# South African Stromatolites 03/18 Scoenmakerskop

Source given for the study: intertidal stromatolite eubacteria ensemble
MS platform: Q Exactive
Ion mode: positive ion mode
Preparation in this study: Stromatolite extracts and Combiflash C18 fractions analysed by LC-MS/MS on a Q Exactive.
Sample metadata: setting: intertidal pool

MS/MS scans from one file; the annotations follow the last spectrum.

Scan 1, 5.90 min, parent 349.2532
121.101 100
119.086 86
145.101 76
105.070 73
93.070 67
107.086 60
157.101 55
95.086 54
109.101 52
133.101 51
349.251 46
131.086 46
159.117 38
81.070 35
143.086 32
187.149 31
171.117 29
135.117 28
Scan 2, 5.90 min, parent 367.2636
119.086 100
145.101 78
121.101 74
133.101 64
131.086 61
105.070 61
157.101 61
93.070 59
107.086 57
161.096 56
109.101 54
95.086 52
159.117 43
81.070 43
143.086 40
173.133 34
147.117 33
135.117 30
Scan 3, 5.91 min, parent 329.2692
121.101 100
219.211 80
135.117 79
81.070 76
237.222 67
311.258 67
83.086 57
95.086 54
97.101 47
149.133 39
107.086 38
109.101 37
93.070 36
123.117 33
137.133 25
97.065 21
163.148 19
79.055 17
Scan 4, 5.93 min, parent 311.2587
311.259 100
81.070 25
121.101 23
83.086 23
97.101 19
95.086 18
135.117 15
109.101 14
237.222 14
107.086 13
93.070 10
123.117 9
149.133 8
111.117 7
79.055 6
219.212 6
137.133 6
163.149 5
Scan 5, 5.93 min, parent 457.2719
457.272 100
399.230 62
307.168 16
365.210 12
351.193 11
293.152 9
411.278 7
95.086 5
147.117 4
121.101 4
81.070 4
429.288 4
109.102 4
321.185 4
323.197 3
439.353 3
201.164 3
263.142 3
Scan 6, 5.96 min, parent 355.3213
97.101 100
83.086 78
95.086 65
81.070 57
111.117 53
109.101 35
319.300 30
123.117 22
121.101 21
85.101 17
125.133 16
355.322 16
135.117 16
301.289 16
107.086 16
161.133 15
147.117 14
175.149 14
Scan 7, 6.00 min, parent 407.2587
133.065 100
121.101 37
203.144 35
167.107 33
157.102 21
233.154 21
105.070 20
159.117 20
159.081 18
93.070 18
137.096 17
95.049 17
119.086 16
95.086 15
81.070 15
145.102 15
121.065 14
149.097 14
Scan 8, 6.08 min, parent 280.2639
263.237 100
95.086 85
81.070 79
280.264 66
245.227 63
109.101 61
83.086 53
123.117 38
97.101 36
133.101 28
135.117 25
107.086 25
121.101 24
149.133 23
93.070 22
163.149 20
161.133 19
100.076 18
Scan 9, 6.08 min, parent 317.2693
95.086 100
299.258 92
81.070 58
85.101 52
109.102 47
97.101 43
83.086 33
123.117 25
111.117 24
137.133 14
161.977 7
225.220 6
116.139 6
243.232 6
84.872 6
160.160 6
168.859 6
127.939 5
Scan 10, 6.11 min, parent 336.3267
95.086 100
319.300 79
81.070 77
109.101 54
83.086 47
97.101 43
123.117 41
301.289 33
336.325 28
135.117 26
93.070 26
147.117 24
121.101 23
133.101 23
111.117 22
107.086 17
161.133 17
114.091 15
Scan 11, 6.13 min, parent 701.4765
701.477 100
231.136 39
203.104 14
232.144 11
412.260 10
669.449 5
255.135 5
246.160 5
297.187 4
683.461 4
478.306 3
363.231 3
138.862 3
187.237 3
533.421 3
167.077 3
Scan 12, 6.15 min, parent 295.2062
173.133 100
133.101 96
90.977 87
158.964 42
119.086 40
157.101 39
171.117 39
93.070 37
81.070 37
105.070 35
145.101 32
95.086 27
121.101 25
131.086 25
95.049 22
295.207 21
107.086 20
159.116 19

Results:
1 (349.2532): Main product ions: 145.101 C11H13+, 121.101 C9H13+, 119.086 C9H11+, 105.070 C8H9+. Ion formula C25H33O+; adduct and structure open. Confidence 0.91.
2 (367.2636): Peaks explained: 145.101 C11H13+, 121.101 C9H13+, 119.086 C9H11+. Ion formula C25H35O2+; adduct and structure open. Likely class: Prenol lipids. Confidence 0.99.
Chance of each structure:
  CC(C=O)=CC=CC=C(C)C=CC=C(C)C=CC1C(C)=CC(O)CC1(C)C as [M+H]+ (0.19)
  CC(C=O)=CC=CC=C(C)C=CC=C(C)C=CC1(O)C(C)(C)CCCC1(C)O as [M+H-H2O]+ (0.08)
  not listed (0.73)
3 (329.2692): Likely formula C19H36O4 ([M+H]+, ion C19H37O4+). Likely class: Glycerolipids.
4 (311.2587): Ion formula C19H35O3+; adduct and structure open. Likely class: Glycerolipids.
5 (457.2719): Ion formula C29H38NaO3+; adduct and structure open. Another ion of the same compound would help confirm this.
6 (355.3213): Peaks explained: 111.117 C8H15+, 109.101 C8H13+, 97.101 C7H13+, 95.086 C7H11+, 83.086 C6H11+, 81.070 C6H9+. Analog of Lactobacillic acid (CCCCCCC1CC1CCCCCCCCCC(=O)O); mass difference +58.0419, +C3H6O. Likely C22H42O3, observed as [M+H]+. The scaffold is a hypothesis.
7 (407.2587): Ion formula C27H35O3+; adduct and structure open.
8 (280.2639): Ion formula C18H34NO+; adduct and structure open. Likely class: Fatty Acyls.
9 (317.2693): Lipid MG 15:0 (C18H36O4, [M+H]+); chains and positions are not fixed.
10 (336.3267): Fragment formulas: 319.300 C22H39O+, 95.086 C7H11+. Likely formula C22H41NO ([M+H]+, ion C22H42NO+). Confidence 0.95.
11 (701.4765): Not annotated.
12 (295.2062): Ion formula C21H27O+; adduct and structure open.
